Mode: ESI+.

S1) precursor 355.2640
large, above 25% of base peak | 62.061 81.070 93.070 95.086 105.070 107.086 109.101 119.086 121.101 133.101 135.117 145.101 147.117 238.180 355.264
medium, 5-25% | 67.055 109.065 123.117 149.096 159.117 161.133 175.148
The ion is C24H35O2+. Estimated probability 0.99. Eluted at 4.1 min.
Peaks:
- 67.055 C5H7+
- 81.070 C6H9+
- 93.070 C7H9+
- 95.086 C7H11+
- 105.070 C8H9+
- 107.086 C8H11+
- 109.065 C7H9O+
- 109.101 C8H13+
- 119.086 C9H11+
- 123.117 C9H15+
- 145.101 C11H13+
- 147.117 C11H15+
- 149.096 C10H13O+
- 159.117 C12H15+
- 161.133 C12H17+
- 175.148 C13H19+
- 355.264 C24H35O2+ precursor

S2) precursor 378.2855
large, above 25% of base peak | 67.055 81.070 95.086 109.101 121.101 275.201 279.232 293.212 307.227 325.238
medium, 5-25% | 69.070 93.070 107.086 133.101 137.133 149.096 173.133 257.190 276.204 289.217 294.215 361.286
Ion C19H40NO6+, likely [M+NH4]+ of C19H36O6; structure open. Class: Fatty Acyls. Estimated probability 0.97. Eluted at 4.1 min.
Peaks:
- 67.055 C5H7+
- 69.070 C5H9+
- 81.070 C6H9+
- 93.070 C7H9+
- 95.086 C7H11+
- 107.086 C8H11+
- 109.101 C8H13+
- 137.133 C10H17+
- 149.096 C10H13O+
- 173.133 C13H17+
- 275.201 C18H27O2+
- 279.232 C18H31O2+ (loss of CH9NO4)
- 289.217 C19H29O2+ (loss of H11NO4)
- 293.212 C18H29O3+ (loss of CH11NO3)
- 307.227 C19H31O3+ (loss of H9NO3)
- 325.238 C19H33O4+ (loss of 2 H2O + NH3)

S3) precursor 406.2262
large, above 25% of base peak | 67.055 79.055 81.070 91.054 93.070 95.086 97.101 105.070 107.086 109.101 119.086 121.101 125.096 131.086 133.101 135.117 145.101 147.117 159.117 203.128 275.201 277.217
Precursor ion composition C19H36NO6S+; no structure assigned. Eluted at 4.1 min.
Peaks:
- 67.055 C5H7+
- 79.055 C6H7+
- 81.070 C6H9+
- 91.054 C7H7+
- 93.070 C7H9+
- 95.086 C7H11+
- 97.101 C7H13+
- 105.070 C8H9+
- 107.086 C8H11+
- 109.101 C8H13+
- 119.086 C9H11+
- 125.096 C8H13O+
- 131.086 C10H11+
- 145.101 C11H13+
- 147.117 C11H15+
- 159.117 C12H15+
- 203.128 C10H19O4+
- 275.201 C18H27O2+
- 277.217 C18H29O2+

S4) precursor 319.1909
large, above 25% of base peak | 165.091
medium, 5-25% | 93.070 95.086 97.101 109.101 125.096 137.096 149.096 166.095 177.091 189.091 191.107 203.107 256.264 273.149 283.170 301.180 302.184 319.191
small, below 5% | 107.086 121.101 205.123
The ion is C19H27O4+. Estimated probability 1.00. Eluted at 4.2 min.
Peaks:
- 93.070 C7H9+
- 95.086 C7H11+
- 97.101 C7H13+
- 107.086 C8H11+
- 109.101 C8H13+
- 125.096 C8H13O+
- 137.096 C9H13O+
- 149.096 C10H13O+
- 165.091 C10H13O2+
- 177.091 C11H13O2+
- 189.091 C12H13O2+
- 191.107 C12H15O2+
- 203.107 C13H15O2+
- 205.123 C13H17O2+
- 273.149 C17H21O3+ (loss of C2H6O)
- 283.170 C19H23O2+ (loss of 2 H2O)
- 301.180 C19H25O3+ (loss of H2O)
- 319.191 C19H27O4+ precursor

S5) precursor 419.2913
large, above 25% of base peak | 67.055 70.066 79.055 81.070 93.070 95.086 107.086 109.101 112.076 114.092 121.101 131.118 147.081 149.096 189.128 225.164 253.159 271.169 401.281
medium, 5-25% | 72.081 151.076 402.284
The ion is C24H39N2O4+. Estimated probability 0.97. Eluted at 4.2 min.
Peaks:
- 67.055 C5H7+
- 70.066 C4H8N+
- 72.081 C4H10N+
- 79.055 C6H7+
- 81.070 C6H9+
- 93.070 C7H9+
- 95.086 C7H11+
- 107.086 C8H11+
- 109.101 C8H13+
- 112.076 C6H10NO+
- 114.092 C6H12NO+
- 131.118 C6H15N2O+
- 147.081 C10H11O+
- 149.096 C10H13O+
- 151.076 C9H11O2+
- 189.128 C13H17O+
- 225.164 C17H21+
- 271.169 C18H23O2+
- 401.281 C24H37N2O3+ (loss of H2O)

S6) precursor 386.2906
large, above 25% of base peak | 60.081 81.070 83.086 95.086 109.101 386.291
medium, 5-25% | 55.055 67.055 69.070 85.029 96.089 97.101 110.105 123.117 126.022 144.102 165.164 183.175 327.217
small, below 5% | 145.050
The ion is C21H40NO5+. Estimated probability 1.00. Eluted at 4.2 min.
Peaks:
- 55.055 C4H7+
- 60.081 C3H10N+
- 67.055 C5H7+
- 69.070 C5H9+
- 81.070 C6H9+
- 83.086 C6H11+
- 85.029 C4H5O2+
- 95.086 C7H11+
- 97.101 C7H13+
- 109.101 C8H13+
- 123.117 C9H15+
- 144.102 C7H14NO2+
- 145.050 C6H9O4+
- 165.164 C12H21+
- 183.175 C12H23O+
- 327.217 C18H31O5+ (loss of C3H9N)
- 386.291 C21H40NO5+ precursor

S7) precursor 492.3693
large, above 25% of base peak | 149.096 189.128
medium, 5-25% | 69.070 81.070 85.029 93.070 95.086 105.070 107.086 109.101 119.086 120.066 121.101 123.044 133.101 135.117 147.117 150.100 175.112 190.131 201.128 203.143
Ion formula probably C29H50NO5+. Estimated probability 0.78. Eluted at 4.2 min.
Peaks:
- 69.070 C5H9+
- 81.070 C6H9+
- 85.029 C4H5O2+
- 93.070 C7H9+
- 95.086 C7H11+
- 105.070 C8H9+
- 107.086 C8H11+
- 109.101 C8H13+
- 119.086 C9H11+
- 123.044 C7H7O2+
- 147.117 C11H15+
- 149.096 C10H13O+
- 175.112 C12H15O+
- 189.128 C13H17O+
- 201.128 C14H17O+
- 203.143 C14H19O+

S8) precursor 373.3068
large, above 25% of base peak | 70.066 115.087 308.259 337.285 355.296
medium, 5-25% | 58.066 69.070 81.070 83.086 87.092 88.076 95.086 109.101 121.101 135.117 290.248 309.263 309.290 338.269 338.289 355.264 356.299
Ion C20H41N2O4+, likely [M+H]+ of C20H40N2O4; structure open. Estimated probability 0.97. Eluted at 4.2 min.
Peaks:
- 58.066 C3H8N+
- 69.070 C5H9+
- 70.066 C4H8N+
- 81.070 C6H9+
- 83.086 C6H11+
- 87.092 C4H11N2+
- 88.076 C4H10NO+
- 95.086 C7H11+
- 109.101 C8H13+
- 115.087 C5H11N2O+
- 290.248 C19H32NO+ (loss of CH9NO3)
- 308.259 C19H34NO2+ (loss of CH7NO2)
- 309.290 C19H37N2O+ (loss of CH2O2 + H2O)
- 337.285 C20H37N2O2+ (loss of 2 H2O)
- 338.269 C20H36NO3+ (loss of H2O + NH3)
- 355.296 C20H39N2O3+ (loss of H2O)

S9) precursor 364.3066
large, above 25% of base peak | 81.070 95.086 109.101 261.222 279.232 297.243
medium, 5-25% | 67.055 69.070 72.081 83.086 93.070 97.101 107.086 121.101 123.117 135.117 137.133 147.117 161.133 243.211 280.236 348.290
Ion C19H42NO5+, likely [M+NH4]+ of C19H38O5; structure open. Estimated probability 0.99. Eluted at 4.2 min.
Peaks:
- 67.055 C5H7+
- 69.070 C5H9+
- 81.070 C6H9+
- 83.086 C6H11+
- 93.070 C7H9+
- 95.086 C7H11+
- 97.101 C7H13+
- 107.086 C8H11+
- 109.101 C8H13+
- 123.117 C9H15+
- 137.133 C10H17+
- 147.117 C11H15+
- 161.133 C12H17+
- 261.222 C18H29O+
- 279.232 C18H31O2+ (loss of CH11NO3)
- 297.243 C18H33O3+ (loss of CH9NO2)

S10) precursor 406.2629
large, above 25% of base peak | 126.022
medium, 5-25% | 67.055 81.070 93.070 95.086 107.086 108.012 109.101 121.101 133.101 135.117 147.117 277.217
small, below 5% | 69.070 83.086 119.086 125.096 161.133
Ion C20H40NO5S+, likely [M+H]+ of C20H39NO5S; structure open. Estimated probability 0.91. Eluted at 4.2 min.
Peaks:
- 67.055 C5H7+
- 69.070 C5H9+
- 81.070 C6H9+
- 83.086 C6H11+
- 93.070 C7H9+
- 95.086 C7H11+
- 107.086 C8H11+
- 108.012 C2H6NO2S+
- 109.101 C8H13+
- 119.086 C9H11+
- 125.096 C8H13O+
- 126.022 C2H8NO3S+
- 147.117 C11H15+
- 161.133 C12H17+
- 277.217 C18H29O2+

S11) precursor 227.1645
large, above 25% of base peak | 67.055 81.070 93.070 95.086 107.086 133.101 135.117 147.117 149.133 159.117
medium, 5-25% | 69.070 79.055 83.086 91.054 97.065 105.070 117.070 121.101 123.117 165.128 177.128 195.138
The ion is C13H23O3+. Estimated probability 1.00. Eluted at 4.2 min.
Peaks:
- 67.055 C5H7+
- 69.070 C5H9+
- 79.055 C6H7+
- 81.070 C6H9+
- 83.086 C6H11+
- 91.054 C7H7+
- 93.070 C7H9+
- 95.086 C7H11+
- 97.065 C6H9O+
- 105.070 C8H9+
- 107.086 C8H11+
- 117.070 C9H9+
- 123.117 C9H15+
- 147.117 C11H15+ (loss of C2H8O3)
- 149.133 C11H17+ (loss of C2H6O3)
- 159.117 C12H15+ (loss of CH8O3)
- 165.128 C11H17O+ (loss of C2H6O2)
- 177.128 C12H17O+ (loss of CH6O2)
- 195.138 C12H19O2+ (loss of CH4O)

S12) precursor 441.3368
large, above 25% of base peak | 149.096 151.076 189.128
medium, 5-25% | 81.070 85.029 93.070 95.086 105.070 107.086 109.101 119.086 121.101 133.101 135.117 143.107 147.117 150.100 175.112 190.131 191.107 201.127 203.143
The ion is C29H45O3+. Estimated probability 0.93. Eluted at 4.2 min.
Peaks:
- 81.070 C6H9+
- 85.029 C4H5O2+
- 93.070 C7H9+
- 95.086 C7H11+
- 105.070 C8H9+
- 107.086 C8H11+
- 109.101 C8H13+
- 119.086 C9H11+
- 143.107 C8H15O2+
- 147.117 C11H15+
- 149.096 C10H13O+
- 151.076 C9H11O2+
- 175.112 C12H15O+
- 189.128 C13H17O+
- 191.107 C12H15O2+
- 201.127 C14H17O+
- 203.143 C14H19O+

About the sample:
Sample origin: Mus musculus
MS platform: Q Exactive
Material: feces
Method: C18 positive mode DDA Q Exactive
Project: Maternal Infant Mouse Antibiotics
